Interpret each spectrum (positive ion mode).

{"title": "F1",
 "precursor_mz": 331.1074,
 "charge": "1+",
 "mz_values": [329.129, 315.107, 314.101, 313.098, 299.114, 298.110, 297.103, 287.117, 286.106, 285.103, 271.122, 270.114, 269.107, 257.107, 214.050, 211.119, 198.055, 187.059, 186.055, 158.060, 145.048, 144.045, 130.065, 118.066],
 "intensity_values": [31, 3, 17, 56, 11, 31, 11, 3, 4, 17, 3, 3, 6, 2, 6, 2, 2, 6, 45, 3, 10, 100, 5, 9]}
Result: Likely formula C20H14N2O3 ([M+H]+, ion C20H15N2O3+). Class: Indoles and derivatives. (p = 0.98). RT 892 s.
Peaks:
  118.066 C8H8N+
  130.065 C9H8N+
  144.045 C9H6NO+
  186.055 C11H8NO2+
  214.050 C12H8NO3+
  269.107 C19H13N2+
  285.103 C19H13N2O+
  313.098 C20H13N2O2+

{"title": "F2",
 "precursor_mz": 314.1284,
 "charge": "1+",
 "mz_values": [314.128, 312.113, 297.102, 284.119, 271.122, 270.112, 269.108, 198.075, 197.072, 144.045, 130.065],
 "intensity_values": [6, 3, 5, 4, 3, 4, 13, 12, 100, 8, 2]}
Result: Likely formula C20H15N3O ([M+H]+, ion C20H16N3O+). Class: Indoles and derivatives. (p = 0.95). RT 892 s.
Ranked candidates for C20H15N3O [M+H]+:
  3,4-bis(1H-indol-3-yl)-1,2-dihydropyrrol-5-one, O=C1NCC(c2c[nH]c3ccccc23)=C1c1c[nH]c2ccccc12 (0.10)
  2,4-bis(1H-indol-3-yl)-1,2-dihydropyrrol-5-one, O=C1NC(c2c[nH]c3ccccc23)C=C1c1c[nH]c2ccccc12 (0.06)
  O=C1NCC2=C1c1c([nH]c3ccccc13)C1Cc3ccccc3N21 (0.04)
  something else (0.80)
Peaks:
  144.045 C9H6NO+
  197.072 C12H9N2O+
  269.108 C19H13N2+
  284.119 C19H14N3+
  297.102 C20H13N2O+
  314.128 C20H16N3O+ (precursor)

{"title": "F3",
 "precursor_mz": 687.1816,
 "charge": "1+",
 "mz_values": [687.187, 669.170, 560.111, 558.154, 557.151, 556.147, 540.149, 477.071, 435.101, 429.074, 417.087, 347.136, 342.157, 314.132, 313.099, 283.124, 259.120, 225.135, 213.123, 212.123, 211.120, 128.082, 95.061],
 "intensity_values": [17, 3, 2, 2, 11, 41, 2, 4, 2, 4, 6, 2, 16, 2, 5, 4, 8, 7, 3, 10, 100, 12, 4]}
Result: Formula only (level 4): C25H28F2N8O13, [M+H]+. RT 892 s.
Peaks:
  95.061 C5H7N2+
  128.082 C5H10N3O+
  687.187 C25H29F2N8O13+ (precursor)

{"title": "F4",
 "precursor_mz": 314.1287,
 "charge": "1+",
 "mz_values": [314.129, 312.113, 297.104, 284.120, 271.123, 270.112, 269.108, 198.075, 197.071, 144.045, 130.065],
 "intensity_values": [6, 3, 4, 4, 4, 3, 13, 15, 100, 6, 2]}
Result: Likely formula C20H15N3O ([M+H]+, ion C20H16N3O+). Class: Indoles and derivatives. (p = 0.95). RT 893 s.
Ranked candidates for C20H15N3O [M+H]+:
  3,4-bis(1H-indol-3-yl)-1,2-dihydropyrrol-5-one, O=C1NCC(c2c[nH]c3ccccc23)=C1c1c[nH]c2ccccc12 (0.10)
  2,4-bis(1H-indol-3-yl)-1,2-dihydropyrrol-5-one, O=C1NC(c2c[nH]c3ccccc23)C=C1c1c[nH]c2ccccc12 (0.06)
  O=C1NCC2=C1c1c([nH]c3ccccc13)C1Cc3ccccc3N21 (0.04)
  something else (0.80)
Peaks:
  144.045 C9H6NO+
  197.071 C12H9N2O+
  269.108 C19H13N2+
  297.104 C20H13N2O+
  314.129 C20H16N3O+ (precursor)

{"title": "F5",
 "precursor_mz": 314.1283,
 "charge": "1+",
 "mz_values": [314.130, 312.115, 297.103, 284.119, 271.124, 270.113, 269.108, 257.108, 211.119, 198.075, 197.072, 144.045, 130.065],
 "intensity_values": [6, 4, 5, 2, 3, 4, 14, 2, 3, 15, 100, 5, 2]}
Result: Likely formula C20H15N3O ([M+H]+, ion C20H16N3O+). Class: Indoles and derivatives. (p = 0.94). RT 895 s.
Ranked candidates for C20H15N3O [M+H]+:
  3,4-bis(1H-indol-3-yl)-1,2-dihydropyrrol-5-one, O=C1NCC(c2c[nH]c3ccccc23)=C1c1c[nH]c2ccccc12 (0.10)
  2,4-bis(1H-indol-3-yl)-1,2-dihydropyrrol-5-one, O=C1NC(c2c[nH]c3ccccc23)C=C1c1c[nH]c2ccccc12 (0.06)
  O=C1NCC2=C1c1c([nH]c3ccccc13)C1Cc3ccccc3N21 (0.04)
  something else (0.80)
Peaks:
  144.045 C9H6NO+
  197.072 C12H9N2O+
  269.108 C19H13N2+
  297.103 C20H13N2O+
  314.130 C20H16N3O+ (precursor)

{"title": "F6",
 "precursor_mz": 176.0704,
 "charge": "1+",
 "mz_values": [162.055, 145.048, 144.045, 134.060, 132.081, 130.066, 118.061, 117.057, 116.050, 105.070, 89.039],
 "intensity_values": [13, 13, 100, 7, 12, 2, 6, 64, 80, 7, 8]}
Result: Likely formula C10H9NO2 ([M+H]+, ion C10H10NO2+). Class: Indoles and derivatives. (p = 0.98). RT 907 s.
Peaks:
  89.039 C7H5+
  105.070 C8H9+
  116.050 C8H6N+
  117.057 C8H7N+•
  132.081 C9H10N+
  134.060 C8H8NO+
  144.045 C9H6NO+
  162.055 C9H8NO2+

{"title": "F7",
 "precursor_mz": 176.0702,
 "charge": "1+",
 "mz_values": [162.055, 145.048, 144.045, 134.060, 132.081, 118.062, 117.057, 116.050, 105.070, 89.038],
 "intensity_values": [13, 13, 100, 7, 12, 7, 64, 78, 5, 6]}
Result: Likely formula C10H9NO2 ([M+H]+, ion C10H10NO2+). Class: Indoles and derivatives. (p = 0.99). RT 909 s.
Peaks:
  89.038 C7H5+
  105.070 C8H9+
  116.050 C8H6N+
  117.057 C8H7N+•
  132.081 C9H10N+
  134.060 C8H8NO+
  144.045 C9H6NO+
  162.055 C9H8NO2+

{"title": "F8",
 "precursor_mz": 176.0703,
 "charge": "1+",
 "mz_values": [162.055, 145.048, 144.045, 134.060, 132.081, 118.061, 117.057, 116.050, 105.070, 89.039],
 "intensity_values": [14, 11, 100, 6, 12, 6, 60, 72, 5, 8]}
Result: Likely formula C10H9NO2 ([M+H]+, ion C10H10NO2+). Class: Indoles and derivatives. (p = 0.99). RT 910 s.
Peaks:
  89.039 C7H5+
  105.070 C8H9+
  116.050 C8H6N+
  117.057 C8H7N+•
  132.081 C9H10N+
  134.060 C8H8NO+
  144.045 C9H6NO+
  162.055 C9H8NO2+

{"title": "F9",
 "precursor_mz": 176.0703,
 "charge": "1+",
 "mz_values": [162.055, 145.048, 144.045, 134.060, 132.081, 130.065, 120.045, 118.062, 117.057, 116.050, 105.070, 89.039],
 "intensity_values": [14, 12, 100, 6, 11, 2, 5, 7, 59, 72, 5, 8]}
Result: Likely formula C10H9NO2 ([M+H]+, ion C10H10NO2+). Class: Indoles and derivatives. (p = 0.98). RT 912 s.
Peaks:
  89.039 C7H5+
  105.070 C8H9+
  116.050 C8H6N+
  117.057 C8H7N+•
  120.045 C7H6NO+
  132.081 C9H10N+
  134.060 C8H8NO+
  144.045 C9H6NO+
  162.055 C9H8NO2+

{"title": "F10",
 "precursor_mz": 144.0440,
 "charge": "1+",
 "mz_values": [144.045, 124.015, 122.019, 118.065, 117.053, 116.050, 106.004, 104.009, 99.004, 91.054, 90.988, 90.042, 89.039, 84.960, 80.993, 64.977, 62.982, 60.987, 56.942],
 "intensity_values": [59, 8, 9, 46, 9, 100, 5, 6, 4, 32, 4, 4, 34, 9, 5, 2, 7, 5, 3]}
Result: Composition C9H6NO+; not identified further. (p = 1.00). RT 912 s.
Peaks:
  89.039 C7H5+
  116.050 C8H6N+
  144.045 C9H6NO+ (precursor)

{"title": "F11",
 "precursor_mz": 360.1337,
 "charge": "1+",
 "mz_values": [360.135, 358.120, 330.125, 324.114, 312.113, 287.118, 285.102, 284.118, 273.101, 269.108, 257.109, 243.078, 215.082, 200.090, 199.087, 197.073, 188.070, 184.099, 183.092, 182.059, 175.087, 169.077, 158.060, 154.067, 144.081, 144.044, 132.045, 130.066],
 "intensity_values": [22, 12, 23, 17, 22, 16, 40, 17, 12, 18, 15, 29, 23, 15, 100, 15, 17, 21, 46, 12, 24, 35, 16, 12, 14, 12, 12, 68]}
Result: Likely formula C21H17N3O3 ([M+H]+, ion C21H18N3O3+). (p = 0.91). RT 921 s.
Peaks:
  130.066 C9H8N+
  132.045 C8H6NO+
  144.044 C9H6NO+
  144.081 C10H10N+
  158.060 C10H8NO+
  169.077 C11H9N2+
  175.087 C10H11N2O+
  183.092 C12H11N2+
  184.099 C12H12N2+•
  199.087 C12H11N2O+
  215.082 C12H11N2O2+
  269.108 C19H13N2+
  284.118 C19H14N3+
  285.102 C19H13N2O+
  287.118 C19H15N2O+
  312.113 C20H14N3O+
  324.114 C21H14N3O+
  330.125 C20H16N3O2+
  360.135 C21H18N3O3+ (precursor)

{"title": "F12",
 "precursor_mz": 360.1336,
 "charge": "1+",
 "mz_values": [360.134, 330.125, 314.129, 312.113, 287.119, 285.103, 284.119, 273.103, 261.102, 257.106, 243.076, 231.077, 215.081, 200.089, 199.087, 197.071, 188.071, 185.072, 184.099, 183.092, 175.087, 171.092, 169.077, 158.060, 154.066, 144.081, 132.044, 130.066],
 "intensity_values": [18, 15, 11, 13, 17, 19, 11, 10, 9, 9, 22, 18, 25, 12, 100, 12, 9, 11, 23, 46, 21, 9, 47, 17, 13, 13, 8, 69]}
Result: Composition C21H18N3O3+; not identified further. (p = 0.97). RT 923 s.
Peaks:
  130.066 C9H8N+
  132.044 C8H6NO+
  144.081 C10H10N+
  154.066 C11H8N+
  158.060 C10H8NO+
  169.077 C11H9N2+
  171.092 C11H11N2+
  175.087 C10H11N2O+
  183.092 C12H11N2+
  184.099 C12H12N2+•
  185.072 C11H9N2O+
  188.071 C11H10NO2+
  197.071 C12H9N2O+
  199.087 C12H11N2O+
  215.081 C12H11N2O2+
  231.077 C12H11N2O3+
  243.076 C13H11N2O3+
  261.102 C17H13N2O+
  273.103 C18H13N2O+
  284.119 C19H14N3+
  285.103 C19H13N2O+
  287.119 C19H15N2O+
  312.113 C20H14N3O+
  314.129 C20H16N3O+
  330.125 C20H16N3O2+
  360.134 C21H18N3O3+ (precursor)

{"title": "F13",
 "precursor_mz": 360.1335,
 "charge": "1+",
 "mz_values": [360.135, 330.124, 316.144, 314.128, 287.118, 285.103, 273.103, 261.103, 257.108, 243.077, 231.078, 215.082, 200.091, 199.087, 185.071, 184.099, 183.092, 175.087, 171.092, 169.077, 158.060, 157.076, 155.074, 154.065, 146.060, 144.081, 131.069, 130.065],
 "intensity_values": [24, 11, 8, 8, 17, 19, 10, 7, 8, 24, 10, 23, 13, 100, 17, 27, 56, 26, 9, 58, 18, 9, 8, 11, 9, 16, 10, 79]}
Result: Likely formula C21H17N3O3 ([M+H]+, ion C21H18N3O3+). (p = 0.94). RT 924 s.
Peaks:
  130.065 C9H8N+
  144.081 C10H10N+
  146.060 C9H8NO+
  154.065 C11H8N+
  157.076 C10H9N2+
  158.060 C10H8NO+
  169.077 C11H9N2+
  171.092 C11H11N2+
  175.087 C10H11N2O+
  183.092 C12H11N2+
  185.071 C11H9N2O+
  199.087 C12H11N2O+
  215.082 C12H11N2O2+
  231.078 C12H11N2O3+
  243.077 C13H11N2O3+
  257.108 C18H13N2+
  261.103 C17H13N2O+
  273.103 C18H13N2O+
  285.103 C19H13N2O+
  287.118 C19H15N2O+
  314.128 C20H16N3O+
  316.144 C20H18N3O+
  330.124 C20H16N3O2+
  360.135 C21H18N3O3+ (precursor)

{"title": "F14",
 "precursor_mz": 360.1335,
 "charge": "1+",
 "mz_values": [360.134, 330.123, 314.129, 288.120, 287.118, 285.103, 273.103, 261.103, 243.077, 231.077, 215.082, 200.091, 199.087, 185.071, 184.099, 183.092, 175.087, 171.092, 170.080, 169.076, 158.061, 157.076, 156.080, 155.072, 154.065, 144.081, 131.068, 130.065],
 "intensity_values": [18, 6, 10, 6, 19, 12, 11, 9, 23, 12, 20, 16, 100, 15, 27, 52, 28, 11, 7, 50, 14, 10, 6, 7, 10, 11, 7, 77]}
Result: Likely formula C21H17N3O3 ([M+H]+, ion C21H18N3O3+). (p = 0.94). RT 926 s.
Peaks:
  130.065 C9H8N+
  144.081 C10H10N+
  154.065 C11H8N+
  157.076 C10H9N2+
  158.061 C10H8NO+
  169.076 C11H9N2+
  171.092 C11H11N2+
  175.087 C10H11N2O+
  183.092 C12H11N2+
  184.099 C12H12N2+•
  185.071 C11H9N2O+
  199.087 C12H11N2O+
  215.082 C12H11N2O2+
  231.077 C12H11N2O3+
  243.077 C13H11N2O3+
  261.103 C17H13N2O+
  273.103 C18H13N2O+
  285.103 C19H13N2O+
  287.118 C19H15N2O+
  314.129 C20H16N3O+
  330.123 C20H16N3O2+
  360.134 C21H18N3O3+ (precursor)

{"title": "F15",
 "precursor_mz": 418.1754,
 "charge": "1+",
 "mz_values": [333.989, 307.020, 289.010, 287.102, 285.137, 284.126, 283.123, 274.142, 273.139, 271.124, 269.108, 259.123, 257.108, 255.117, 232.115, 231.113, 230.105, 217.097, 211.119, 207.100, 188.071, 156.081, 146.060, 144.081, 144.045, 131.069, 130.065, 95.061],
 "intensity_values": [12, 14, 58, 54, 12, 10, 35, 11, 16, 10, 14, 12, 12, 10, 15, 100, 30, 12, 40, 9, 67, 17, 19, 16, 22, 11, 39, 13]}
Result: Likely formula C24H23N3O4 ([M+H]+, ion C24H24N3O4+). (p = 0.93). RT 926 s.
Peaks:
  95.061 C5H7N2+
  130.065 C9H8N+
  144.045 C9H6NO+
  144.081 C10H10N+
  146.060 C9H8NO+
  156.081 C11H10N+
  188.071 C11H10NO2+
  217.097 C12H13N2O2+
  230.105 C13H14N2O2+•
  231.113 C13H15N2O2+
  255.117 C20H15+
  257.108 C18H13N2+
  259.123 C18H15N2+
  269.108 C19H13N2+
  271.124 C19H15N2+
  273.139 C19H17N2+
  283.123 C20H15N2+
  285.137 C17H19NO3+•
  287.102 C15H15N2O4+

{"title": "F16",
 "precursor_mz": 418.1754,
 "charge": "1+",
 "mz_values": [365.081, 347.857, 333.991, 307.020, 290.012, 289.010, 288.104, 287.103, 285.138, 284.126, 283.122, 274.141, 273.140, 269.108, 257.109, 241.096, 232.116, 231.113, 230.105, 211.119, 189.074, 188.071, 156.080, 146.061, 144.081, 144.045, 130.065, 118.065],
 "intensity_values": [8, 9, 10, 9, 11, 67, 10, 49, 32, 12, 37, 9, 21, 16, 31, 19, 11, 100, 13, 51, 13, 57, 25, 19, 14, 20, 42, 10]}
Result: Likely formula C24H23N3O4 ([M+H]+, ion C24H24N3O4+). (p = 0.92). RT 928 s.
Peaks:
  118.065 C8H8N+
  130.065 C9H8N+
  144.045 C9H6NO+
  144.081 C10H10N+
  146.061 C9H8NO+
  156.080 C11H10N+
  188.071 C11H10NO2+
  230.105 C13H14N2O2+•
  231.113 C13H15N2O2+
  257.109 C18H13N2+
  269.108 C19H13N2+
  273.140 C19H17N2+
  283.122 C20H15N2+
  285.138 C20H17N2+
  287.103 C15H15N2O4+

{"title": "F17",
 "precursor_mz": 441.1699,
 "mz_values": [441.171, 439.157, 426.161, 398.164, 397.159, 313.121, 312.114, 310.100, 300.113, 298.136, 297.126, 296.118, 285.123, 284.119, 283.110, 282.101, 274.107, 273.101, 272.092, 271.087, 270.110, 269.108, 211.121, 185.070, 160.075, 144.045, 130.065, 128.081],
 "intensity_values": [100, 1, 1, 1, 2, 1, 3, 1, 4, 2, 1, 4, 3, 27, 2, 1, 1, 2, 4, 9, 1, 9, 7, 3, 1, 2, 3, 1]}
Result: No confident match or formula. RT 929 s.

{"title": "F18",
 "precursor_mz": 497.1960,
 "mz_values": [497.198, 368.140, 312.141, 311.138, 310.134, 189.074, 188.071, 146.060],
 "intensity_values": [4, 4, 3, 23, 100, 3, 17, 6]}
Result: Unassigned. RT 936 s.

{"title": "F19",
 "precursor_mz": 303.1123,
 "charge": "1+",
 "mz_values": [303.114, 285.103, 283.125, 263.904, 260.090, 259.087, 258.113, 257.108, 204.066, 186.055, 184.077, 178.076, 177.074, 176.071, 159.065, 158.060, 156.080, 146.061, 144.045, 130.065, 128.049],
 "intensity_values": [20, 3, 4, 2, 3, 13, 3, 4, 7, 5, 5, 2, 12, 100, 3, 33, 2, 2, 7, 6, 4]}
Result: Likely formula C19H14N2O2 ([M+H]+, ion C19H15N2O2+). (p = 0.96). RT 939 s.
Peaks:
  128.049 C9H6N+
  130.065 C9H8N+
  144.045 C9H6NO+
  158.060 C10H8NO+
  176.071 C10H10NO2+
  184.077 C12H10NO+
  186.055 C11H8NO2+
  257.108 C18H13N2+
  259.087 C17H11N2O+
  303.114 C19H15N2O2+ (precursor)

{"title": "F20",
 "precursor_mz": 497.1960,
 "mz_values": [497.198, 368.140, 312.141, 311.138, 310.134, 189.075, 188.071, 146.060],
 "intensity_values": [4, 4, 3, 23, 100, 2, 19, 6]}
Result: Not annotated. RT 940 s.

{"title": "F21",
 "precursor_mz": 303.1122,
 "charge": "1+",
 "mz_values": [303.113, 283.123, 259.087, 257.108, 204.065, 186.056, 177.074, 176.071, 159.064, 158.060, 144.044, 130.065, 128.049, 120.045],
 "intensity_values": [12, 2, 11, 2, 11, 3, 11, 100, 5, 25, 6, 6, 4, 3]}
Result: Likely formula C19H14N2O2 ([M+H]+, ion C19H15N2O2+). (p = 0.96). RT 940 s.
Peaks:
  130.065 C9H8N+
  144.044 C9H6NO+
  158.060 C10H8NO+
  176.071 C10H10NO2+
  259.087 C17H11N2O+
  303.113 C19H15N2O2+ (precursor)

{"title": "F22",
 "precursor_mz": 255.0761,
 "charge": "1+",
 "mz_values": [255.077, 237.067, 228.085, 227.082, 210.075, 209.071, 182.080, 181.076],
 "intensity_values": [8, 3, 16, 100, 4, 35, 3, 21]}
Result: Likely formula C14H10N2O3 ([M+H]+, ion C14H11N2O3+). (p = 0.99). RT 943 s.
Ranked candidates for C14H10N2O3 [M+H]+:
  9H-Pyrido(3,4-b)indole-3-carboxylic acid, 1-acetyl-, CC(=O)c1nc(C(=O)O)cc2c1[nH]c1ccccc12 (0.15)
  O=C(O)c1cc2c([nH]c3ccccc32)c(C=CO)n1 (in silico) (0.10)
  something else (0.75)
Peaks:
  181.076 C12H9N2+
  209.071 C13H9N2O+
  227.082 C13H11N2O2+
  255.077 C14H11N2O3+ (precursor)

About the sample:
Organism: Pseudomonas putida
Acquired on: maXis
Preparation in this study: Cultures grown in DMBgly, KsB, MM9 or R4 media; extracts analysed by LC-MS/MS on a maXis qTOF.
Medium: DMBgly
Strain: BW11M1
Dataset: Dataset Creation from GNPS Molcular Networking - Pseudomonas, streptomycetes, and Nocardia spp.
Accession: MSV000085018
